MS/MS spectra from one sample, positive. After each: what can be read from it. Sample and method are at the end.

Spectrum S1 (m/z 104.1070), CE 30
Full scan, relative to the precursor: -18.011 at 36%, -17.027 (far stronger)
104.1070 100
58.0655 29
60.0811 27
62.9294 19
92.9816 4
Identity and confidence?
Composition C5H14NO+; not identified further. Possibly formed in the source. Observed at 1087 s.
Peak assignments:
58.0655 C3H8N+ (loss of C2H6O)
60.0811 C3H10N+ (loss of C2H4O)
104.1070 C5H14NO+ precursor

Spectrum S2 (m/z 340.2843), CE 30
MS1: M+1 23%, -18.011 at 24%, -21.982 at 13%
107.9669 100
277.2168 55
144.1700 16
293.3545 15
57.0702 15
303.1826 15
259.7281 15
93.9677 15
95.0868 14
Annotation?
No annotation. Observed at 1079 s.

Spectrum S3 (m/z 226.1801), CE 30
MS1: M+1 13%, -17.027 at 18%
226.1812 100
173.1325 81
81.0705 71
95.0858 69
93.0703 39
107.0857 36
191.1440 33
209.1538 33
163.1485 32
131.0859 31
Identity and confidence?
Composition C13H24NO2+; not identified further. Observed at 1122 s.
Peak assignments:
81.0705 C6H9+ (loss of C7H15NO2)
93.0703 C7H9+ (loss of C6H15NO2)
95.0858 C7H11+ (loss of C6H13NO2)
107.0857 C8H11+ (loss of C5H13NO2)
131.0859 C10H11+ (loss of C3H13NO2)
163.1485 C12H19+ (loss of CH5NO2)
173.1325 C13H17+ (loss of 2 H2O + NH3)
191.1440 C13H19O+ (loss of H2O + NH3)
209.1538 C13H21O2+ (loss of NH3)
226.1812 C13H24NO2+ precursor

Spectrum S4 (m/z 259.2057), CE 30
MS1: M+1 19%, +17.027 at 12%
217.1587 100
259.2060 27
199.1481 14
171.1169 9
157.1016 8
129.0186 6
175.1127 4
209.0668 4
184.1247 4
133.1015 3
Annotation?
Composition C18H27O+; not identified further. Observed at 1146 s.
Peak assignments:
157.1016 C12H13+ (loss of C6H14O)
171.1169 C13H15+ (loss of C5H12O)
175.1127 C12H15O+ (loss of C6H12)
199.1481 C15H19+ (loss of C3H8O)
217.1587 C15H21O+ (loss of C3H6)
259.2060 C18H27O+ precursor

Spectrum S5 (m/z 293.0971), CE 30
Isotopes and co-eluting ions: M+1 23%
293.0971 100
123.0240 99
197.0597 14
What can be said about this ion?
C19H14FO2+; most likely C19H13FO2 as [M+H]+. No structure assigned. Likely class: Benzene and substituted derivatives. Observed at 1085 s.
Peak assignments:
197.0597 C13H9O2+ (loss of C6H5F)
293.0971 C19H14FO2+ precursor
Ranked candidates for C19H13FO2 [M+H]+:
(2-fluorophenyl)-(4-phenoxyphenyl)methanone, O=C(c1ccc(Oc2ccccc2)cc1)c1ccccc1F (0.14)
(4-fluorophenyl)-(4-phenoxyphenyl)methanone, O=C(c1ccc(F)cc1)c1ccc(Oc2ccccc2)cc1 (0.06)
not listed (0.80)

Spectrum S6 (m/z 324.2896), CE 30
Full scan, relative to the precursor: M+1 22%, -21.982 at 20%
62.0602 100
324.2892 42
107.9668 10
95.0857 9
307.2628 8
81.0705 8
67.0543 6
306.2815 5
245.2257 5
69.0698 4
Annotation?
[M+H]+ of NAE 18:2, C20H37NO2. Observed at 1136 s.
Peak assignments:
62.0602 C2H8NO+
67.0543 C5H7+
69.0698 C5H9+
81.0705 C6H9+
95.0857 C7H11+
245.2257 C18H29+ (loss of C2H9NO2)
307.2628 C20H35O2+ (loss of NH3)
324.2892 C20H38NO2+ precursor

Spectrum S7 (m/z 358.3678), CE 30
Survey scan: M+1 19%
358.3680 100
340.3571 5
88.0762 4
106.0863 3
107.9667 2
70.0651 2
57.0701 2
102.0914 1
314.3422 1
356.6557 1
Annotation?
Composition C22H48NO2+; not identified further. Observed at 1088 s.
Peak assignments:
57.0701 C4H9+
314.3422 C20H44NO+ (loss of C2H4O)
340.3571 C22H46NO+ (loss of H2O)
358.3680 C22H48NO2+ precursor

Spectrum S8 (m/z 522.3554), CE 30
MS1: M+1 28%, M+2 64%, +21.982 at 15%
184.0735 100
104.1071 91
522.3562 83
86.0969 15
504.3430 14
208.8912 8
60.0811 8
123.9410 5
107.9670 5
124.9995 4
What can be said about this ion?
[M+H]+ of LPC 18:1, C26H52NO7P (rule-based lipid annotation). The chain is known only by its carbons and double bonds. Observed at 1103 s.
Peak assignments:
60.0811 C3H10N+
86.0969 C5H12N+
104.1071 C5H14NO+
124.9995 C2H6O4P+
184.0735 C5H15NO4P+
522.3562 C26H53NO7P+ precursor

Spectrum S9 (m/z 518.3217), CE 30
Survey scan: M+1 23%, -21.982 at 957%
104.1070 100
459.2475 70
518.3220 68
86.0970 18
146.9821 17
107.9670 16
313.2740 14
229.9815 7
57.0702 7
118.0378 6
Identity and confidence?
Lipid LPC 16:0 (C24H50NO7P, [M+Na]+), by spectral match. Branching and the place of the chain on the backbone are not determined. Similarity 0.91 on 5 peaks. Observed at 1086 s.
Peak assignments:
86.0970 C5H12N+
104.1070 C5H14NO+
146.9821 C2H5NaO4P+
313.2740 C19H37O3+
459.2475 C21H41NaO7P+ (loss of C3H9N)
518.3220 C24H50NNaO7P+ precursor

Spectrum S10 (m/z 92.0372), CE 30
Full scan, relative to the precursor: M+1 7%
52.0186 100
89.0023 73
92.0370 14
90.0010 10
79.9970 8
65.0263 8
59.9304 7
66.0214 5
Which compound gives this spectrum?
No confident match or formula. Observed at 1108 s.

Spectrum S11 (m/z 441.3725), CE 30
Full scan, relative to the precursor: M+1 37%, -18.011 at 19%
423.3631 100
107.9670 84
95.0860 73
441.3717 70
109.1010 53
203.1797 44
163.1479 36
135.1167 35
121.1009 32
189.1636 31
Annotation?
Composition C30H49O2+; not identified further. Likely class: Prenol lipids. Observed at 1134 s.
Peak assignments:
95.0860 C7H11+
109.1010 C8H13+
121.1009 C9H13+
135.1167 C10H15+
163.1479 C12H19+
189.1636 C14H21+
203.1797 C15H23+
423.3631 C30H47O+ (loss of H2O)
441.3717 C30H49O2+ precursor

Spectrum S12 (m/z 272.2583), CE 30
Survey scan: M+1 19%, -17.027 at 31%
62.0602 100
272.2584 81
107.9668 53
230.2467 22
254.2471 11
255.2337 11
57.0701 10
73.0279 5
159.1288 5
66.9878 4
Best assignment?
Fragments are those of a N-acylethanolamine. Mass fits NAE 14:0, C16H33NO2, as [M+H]+. Observed at 1089 s.
Peak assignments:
57.0701 C4H9+
62.0602 C2H8NO+
73.0279 C3H5O2+ (loss of C13H29N)
254.2471 C16H32NO+ (loss of H2O)
272.2584 C16H34NO2+ precursor

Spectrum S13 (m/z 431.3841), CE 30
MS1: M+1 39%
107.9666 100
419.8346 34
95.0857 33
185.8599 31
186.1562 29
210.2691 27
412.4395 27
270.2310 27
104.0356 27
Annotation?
Unassigned. Observed at 1146 s.

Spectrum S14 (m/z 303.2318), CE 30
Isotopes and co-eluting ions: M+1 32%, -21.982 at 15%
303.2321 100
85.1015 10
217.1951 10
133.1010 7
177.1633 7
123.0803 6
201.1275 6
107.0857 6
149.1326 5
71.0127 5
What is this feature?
Composition C20H31O2+; not identified further. Observed at 1136 s.
Peak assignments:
71.0127 C3H3O2+
85.1015 C6H13+
107.0857 C8H11+ (loss of C12H20O2)
123.0803 C8H11O+ (loss of C12H20O)
133.1010 C10H13+ (loss of C10H18O2)
149.1326 C11H17+ (loss of C9H14O2)
177.1633 C13H21+ (loss of C7H10O2)
201.1275 C14H17O+ (loss of C6H14O)
217.1951 C16H25+ (loss of C4H6O2)
303.2321 C20H31O2+ precursor

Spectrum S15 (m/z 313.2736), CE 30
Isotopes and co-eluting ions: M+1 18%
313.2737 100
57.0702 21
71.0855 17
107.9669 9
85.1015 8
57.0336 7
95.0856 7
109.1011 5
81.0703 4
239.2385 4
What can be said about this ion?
Composition C19H37O3+; not identified further. Likely class: Glycerolipids. Observed at 1152 s.
Peak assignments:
57.0336 C3H5O+
57.0702 C4H9+
71.0855 C5H11+
81.0703 C6H9+
85.1015 C6H13+
95.0856 C7H11+
109.1011 C8H13+
313.2737 C19H37O3+ precursor

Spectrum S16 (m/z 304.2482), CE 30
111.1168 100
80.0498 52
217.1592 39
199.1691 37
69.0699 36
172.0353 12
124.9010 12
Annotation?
Composition C16H34NO4+; not identified further. Likely class: Carboxylic acids and derivatives. Observed at 1142 s.
Peak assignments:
69.0699 C5H9+
111.1168 C8H15+ (loss of C8H19NO4)
199.1691 C12H23O2+ (loss of C4H11NO2)

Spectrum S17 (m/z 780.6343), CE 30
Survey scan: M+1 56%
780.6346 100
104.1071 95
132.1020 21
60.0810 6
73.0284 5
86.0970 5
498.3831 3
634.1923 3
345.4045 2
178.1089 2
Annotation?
C46H86NO8+; most likely C46H86NO8 as [M]+. No structure assigned. Likely class: Glycerolipids. Observed at 1122 s.
Peak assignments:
60.0810 C3H10N+
73.0284 C3H5O2+
86.0970 C5H12N+
104.1071 C5H14NO+
132.1020 C6H14NO2+
780.6346 C46H86NO8+ precursor

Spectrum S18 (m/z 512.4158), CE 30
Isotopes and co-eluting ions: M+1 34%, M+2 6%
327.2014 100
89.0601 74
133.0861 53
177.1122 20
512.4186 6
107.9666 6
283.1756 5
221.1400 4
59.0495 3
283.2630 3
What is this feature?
C26H58NO8+; most likely C26H54O8 as [M+NH4]+. No structure assigned. Likely class: Organooxygen compounds. Observed at 1143 s.
Peak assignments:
89.0601 C4H9O2+
133.0861 C6H13O3+
177.1122 C8H17O4+
283.1756 C12H27O7+
327.2014 C14H31O8+ (loss of C12H27N)
512.4186 C26H58NO8+ precursor
Ranked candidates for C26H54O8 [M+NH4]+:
Dodecylheptaglycol, CCCCCCCCCCCCOCCOCCOCCOCCOCCOCCOCCO (0.30)
CCCCCCCCCCC(C)OCCOCCOCCOCCOCCOCCOCCO (in silico) (0.05)
not listed (0.65)

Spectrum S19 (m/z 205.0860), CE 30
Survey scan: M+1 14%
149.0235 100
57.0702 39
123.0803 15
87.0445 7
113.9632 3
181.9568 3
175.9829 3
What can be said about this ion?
Composition C12H13O3+; not identified further. Observed at 1093 s.
Peak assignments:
57.0702 C4H9+ (loss of C8H4O3)
87.0445 C4H7O2+ (loss of C8H6O)
123.0803 C8H11O+ (loss of C4H2O2)
149.0235 C8H5O3+ (loss of C4H8)

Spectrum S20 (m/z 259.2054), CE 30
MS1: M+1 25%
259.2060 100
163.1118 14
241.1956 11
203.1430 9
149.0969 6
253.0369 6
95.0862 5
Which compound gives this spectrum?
Composition C18H27O+; not identified further. Observed at 1098 s.
Peak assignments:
95.0862 C7H11+ (loss of C11H16O)
149.0969 C10H13O+ (loss of C8H14)
163.1118 C11H15O+ (loss of C7H12)
203.1430 C14H19O+ (loss of C4H8)
241.1956 C18H25+ (loss of H2O)
259.2060 C18H27O+ precursor

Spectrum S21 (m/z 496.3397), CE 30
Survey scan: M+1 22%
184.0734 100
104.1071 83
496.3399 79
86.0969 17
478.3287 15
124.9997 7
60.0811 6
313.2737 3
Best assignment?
Fragments are those of a lysophosphatidylcholine. Mass fits LPC 16:0, C24H50NO7P, as [M+H]+. Branching and the place of the chain on the backbone are not determined. Observed at 1083 s.
Peak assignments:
60.0811 C3H10N+
86.0969 C5H12N+
104.1071 C5H14NO+
124.9997 C2H6O4P+
184.0734 C5H15NO4P+
478.3287 C24H49NO6P+ (loss of H2O)
496.3399 C24H51NO7P+ precursor

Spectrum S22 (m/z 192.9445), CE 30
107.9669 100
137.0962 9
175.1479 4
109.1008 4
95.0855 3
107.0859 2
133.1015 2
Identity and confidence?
Unknown. Observed at 1104 s.

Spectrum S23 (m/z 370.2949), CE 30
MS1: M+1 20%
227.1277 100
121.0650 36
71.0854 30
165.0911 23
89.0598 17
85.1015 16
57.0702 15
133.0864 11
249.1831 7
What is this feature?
C21H40NO4+; most likely C21H36O4 as [M+NH4]+. No structure assigned. Likely class: Phenol ethers. Observed at 1130 s.
Peak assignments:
57.0702 C4H9+
71.0854 C5H11+
85.1015 C6H13+
121.0650 C8H9O+
165.0911 C10H13O2+
227.1277 C12H19O4+ (loss of C9H21N)
Ranked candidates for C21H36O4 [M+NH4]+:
CCCCCCC(C)(C)c1ccc(OCCOCCOCCO)cc1 (0.30)
not listed (0.70)

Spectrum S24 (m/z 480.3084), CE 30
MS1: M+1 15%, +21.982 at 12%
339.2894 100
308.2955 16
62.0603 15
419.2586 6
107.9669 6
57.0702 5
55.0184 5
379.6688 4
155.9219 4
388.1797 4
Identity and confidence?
Fragments are those of a lysophosphatidylethanolamine. Mass fits LPE 18:1, C23H46NO7P, as [M+H]+. The chain is known only by its carbons and double bonds. Observed at 1138 s.
Peak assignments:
55.0184 C3H3O+
57.0702 C4H9+
62.0603 C2H8NO+
308.2955 C20H38NO+ (loss of C3H9O6P)
339.2894 C21H39O3+ (loss of C2H8NO4P)

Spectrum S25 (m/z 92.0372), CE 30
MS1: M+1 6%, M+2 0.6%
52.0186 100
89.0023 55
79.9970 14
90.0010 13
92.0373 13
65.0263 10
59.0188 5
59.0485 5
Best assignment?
Not annotated. Observed at 1113 s.

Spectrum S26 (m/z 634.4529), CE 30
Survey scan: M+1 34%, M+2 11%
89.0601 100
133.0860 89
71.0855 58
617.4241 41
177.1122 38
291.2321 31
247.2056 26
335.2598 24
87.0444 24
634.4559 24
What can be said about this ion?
[M+NH4]+ of C33H60O10. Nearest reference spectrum Nonoxynol-9, O(CCOCCO)CCOCCOCCOCCOCCOCCOCCOc1ccc(CCCCCCCCC)cc1; the fit is partial, so an isomer is as likely. Class: Benzenoids / Phenol ethers. Observed at 1118 s.
Peak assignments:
71.0855 C5H11+
87.0444 C4H7O2+
89.0601 C4H9O2+
133.0860 C6H13O3+
177.1122 C8H17O4+
247.2056 C17H27O+
291.2321 C19H31O2+
634.4559 C33H64NO10+ precursor

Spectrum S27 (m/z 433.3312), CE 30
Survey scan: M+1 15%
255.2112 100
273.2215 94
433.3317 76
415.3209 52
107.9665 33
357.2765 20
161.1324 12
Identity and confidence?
Composition C27H45O4+; not identified further. Observed at 1115 s.
Peak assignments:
161.1324 C12H17+
255.2112 C19H27+ (loss of C8H18O4)
273.2215 C19H29O+ (loss of C8H16O3)
415.3209 C27H43O3+ (loss of H2O)
433.3317 C27H45O4+ precursor

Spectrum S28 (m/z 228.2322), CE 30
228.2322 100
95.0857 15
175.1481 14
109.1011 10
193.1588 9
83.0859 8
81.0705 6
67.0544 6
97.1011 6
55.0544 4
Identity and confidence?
C14H30NO+; most likely C14H29NO as [M+H]+. No structure assigned. Observed at 1125 s.
Peak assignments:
55.0544 C4H7+ (loss of C10H23NO)
67.0544 C5H7+ (loss of C9H23NO)
81.0705 C6H9+ (loss of C8H21NO)
83.0859 C6H11+ (loss of C8H19NO)
95.0857 C7H11+ (loss of C7H19NO)
97.1011 C7H13+ (loss of C7H17NO)
109.1011 C8H13+ (loss of C6H17NO)
228.2322 C14H30NO+ precursor
Ranked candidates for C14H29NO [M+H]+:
2-aminotetradec-3-en-1-ol, CCCCCCCCCCC=CC(N)CO (0.27)
not listed (0.73)

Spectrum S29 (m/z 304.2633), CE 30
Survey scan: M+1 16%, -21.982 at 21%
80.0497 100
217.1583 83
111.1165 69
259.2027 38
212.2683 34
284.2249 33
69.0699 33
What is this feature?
Composition C20H34NO+; not identified further. Observed at 1144 s.
Peak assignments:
69.0699 C5H9+
80.0497 C5H6N+
111.1165 C8H15+ (loss of C12H19NO)
217.1583 C15H21O+ (loss of C5H13N)

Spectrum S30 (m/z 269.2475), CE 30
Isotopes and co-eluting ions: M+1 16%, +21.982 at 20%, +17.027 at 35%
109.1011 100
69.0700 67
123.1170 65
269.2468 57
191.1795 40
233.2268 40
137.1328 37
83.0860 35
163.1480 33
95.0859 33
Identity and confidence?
C17H33O2+; most likely C17H32O2 as [M+H]+. No structure assigned. Observed at 1085 s.
Peak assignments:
69.0700 C5H9+
83.0860 C6H11+ (loss of C11H22O2)
95.0859 C7H11+ (loss of C10H22O2)
109.1011 C8H13+ (loss of C9H20O2)
123.1170 C9H15+ (loss of C8H18O2)
137.1328 C10H17+ (loss of C7H16O2)
191.1795 C14H23+ (loss of C3H10O2)
233.2268 C17H29+ (loss of 2 H2O)
269.2468 C17H33O2+ precursor
Ranked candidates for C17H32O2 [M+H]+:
CC(O)CC1C(C)(O)CCC2C(C)(C)CCCC21C (0.16)
not listed (0.84)

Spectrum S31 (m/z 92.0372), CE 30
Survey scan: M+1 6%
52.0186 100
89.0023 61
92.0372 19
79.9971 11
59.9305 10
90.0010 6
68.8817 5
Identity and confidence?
Unknown. Observed at 1118 s.

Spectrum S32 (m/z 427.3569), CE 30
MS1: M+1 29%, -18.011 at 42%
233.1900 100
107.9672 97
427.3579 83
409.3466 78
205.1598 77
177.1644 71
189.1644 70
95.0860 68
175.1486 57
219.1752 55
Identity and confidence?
Composition C29H47O2+; not identified further. Observed at 1082 s.
Peak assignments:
95.0860 C7H11+
175.1486 C13H19+
177.1644 C13H21+
189.1644 C14H21+
205.1598 C14H21O+
219.1752 C15H23O+
233.1900 C16H25O+ (loss of C13H22O)
409.3466 C29H45O+ (loss of H2O)
427.3579 C29H47O2+ precursor
Ranked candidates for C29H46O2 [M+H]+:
CC1C(=O)CCC2(C)C1CCC1(C)C2CCC2C3C4OCC3(CCC4(C)C)CCC21C (0.19)
CC1(C)CCC23CCC4(C)C(CCC5C6(C)CCC(=O)C(C)(C)C6CCC54C)C2C1O3 (0.11)
CC1C(O)CCC2(C)C1CCC1(C)C2CC=C2C3CC(C)(C)CCC3(C=O)CCC21C (0.09)
CC1(C)CCC23CCC4(C)C(CCC5C6(C)CC(=O)C(C)(C)C6CCC54C)C2C1OC3 (0.09)
CC1C(O)CCC2(C)C1CCC1(C)C2CC=C2C3CC(C)(C)CC(=O)C3(C)CCC21C (0.06)
not listed (0.46)

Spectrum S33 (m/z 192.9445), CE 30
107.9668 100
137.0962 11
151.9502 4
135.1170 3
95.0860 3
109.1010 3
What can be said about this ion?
No confident match or formula. Observed at 1141 s.

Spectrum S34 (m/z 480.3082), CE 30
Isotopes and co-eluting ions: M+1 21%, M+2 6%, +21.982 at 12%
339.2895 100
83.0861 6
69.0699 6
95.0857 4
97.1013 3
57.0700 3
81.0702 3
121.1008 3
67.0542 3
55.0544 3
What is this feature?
lysophosphatidylethanolamine; LPE 18:1; C23H46NO7P; [M+H]+. Observed at 1082 s.
Peak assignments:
69.0699 C5H9+
83.0861 C6H11+
339.2895 C21H39O3+ (loss of C2H8NO4P)

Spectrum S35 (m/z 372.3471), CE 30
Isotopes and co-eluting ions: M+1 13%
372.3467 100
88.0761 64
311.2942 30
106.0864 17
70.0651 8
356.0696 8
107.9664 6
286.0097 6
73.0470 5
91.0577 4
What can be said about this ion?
C22H46NO3+; most likely C22H45NO3 as [M+H]+. No structure assigned. Likely class: Fatty Acyls. Observed at 1103 s.
Peak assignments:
70.0651 C4H8N+
88.0761 C4H10NO+
106.0864 C4H12NO2+
311.2942 C20H39O2+ (loss of C2H7NO)
372.3467 C22H46NO3+ precursor
Ranked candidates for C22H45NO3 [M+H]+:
N,N-bis(2-hydroxyethyl)octadecanamide, CCCCCCCCCCCCCCCCCC(=O)N(CCO)CCO (0.28)
2-(2-hydroxyethylamino)ethyl octadecanoate, CCCCCCCCCCCCCCCCCC(=O)OCCNCCO (0.24)
not listed (0.48)

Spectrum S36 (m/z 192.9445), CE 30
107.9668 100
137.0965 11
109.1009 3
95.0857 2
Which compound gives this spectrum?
No annotation. Observed at 1093 s.

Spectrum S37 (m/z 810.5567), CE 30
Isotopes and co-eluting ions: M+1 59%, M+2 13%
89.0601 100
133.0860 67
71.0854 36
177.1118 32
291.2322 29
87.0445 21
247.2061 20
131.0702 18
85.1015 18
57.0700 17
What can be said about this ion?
C41H80NO14+; most likely C41H76O14 as [M+NH4]+. No structure assigned. Likely class: Phenol ethers. Observed at 1112 s.
Peak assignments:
57.0700 C4H9+
71.0854 C5H11+
85.1015 C6H13+
87.0445 C4H7O2+
89.0601 C4H9O2+
131.0702 C6H11O3+
133.0860 C6H13O3+
177.1118 C8H17O4+
247.2061 C17H27O+
291.2322 C19H31O2+
Ranked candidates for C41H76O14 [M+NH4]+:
CCCCCCCCCc1ccc(OCCOCCOCCOCCOCCOCCOCCOCCOCCOCCOCCOCCOCCO)cc1 (0.46)
CCCCCCC(C)(C)c1ccc(OCCOCCOCCOCCOCCOCCOCCOCCOCCOCCOCCOCCOCCO)cc1 (0.07)
CCC(C)CCC(CC)c1ccc(OCCOCCOCCOCCOCCOCCOCCOCCOCCOCCOCCOCCOCCO)cc1 (0.05)
CCCCCC(C)(CC)c1ccc(OCCOCCOCCOCCOCCOCCOCCOCCOCCOCCOCCOCCOCCO)cc1 (0.04)
not listed (0.38)

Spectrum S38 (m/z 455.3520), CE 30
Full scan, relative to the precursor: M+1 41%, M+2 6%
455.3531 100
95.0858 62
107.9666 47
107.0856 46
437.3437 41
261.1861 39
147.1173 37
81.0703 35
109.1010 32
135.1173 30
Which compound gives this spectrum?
Composition C30H47O3+; not identified further. Observed at 1092 s.
Peak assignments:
81.0703 C6H9+
95.0858 C7H11+
107.0856 C8H11+
109.1010 C8H13+
135.1173 C10H15+
147.1173 C11H15+
261.1861 C17H25O2+ (loss of C13H22O)
455.3531 C30H47O3+ precursor
Ranked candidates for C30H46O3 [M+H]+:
9(11)-Dehydroglycyrrhetic acid, CC1(C(=O)O)CCC2(C)CCC3(C)C(=CC=C4C5(C)CCC(O)C(C)(C)C5CCC43C)C2C1 (0.13)
Anwuweizonic acid, CC(=CCCC(C)C1CCC2(C)C3=C(CCC12C)C1(C)CCC(=O)C(C)(C)C1CC3)C(=O)O (0.11)
glycyrrhetaldehyde, CC1(C=O)CCC2(C)CCC3(C)C(=CC(=O)C4C5(C)CCC(O)C(C)(C)C5CCC43C)C2C1 (0.04)
Abruslactone A, CC12CC(OC1=O)C1(C)CCC3(C)C(=CCC4C5(C)CCC(O)C(C)(C)C5CCC43C)C1C2 (0.03)
not listed (0.69)

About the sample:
Instrument: Thermo Q Exactive Orbitrap
Run type: pooled QC
Sample: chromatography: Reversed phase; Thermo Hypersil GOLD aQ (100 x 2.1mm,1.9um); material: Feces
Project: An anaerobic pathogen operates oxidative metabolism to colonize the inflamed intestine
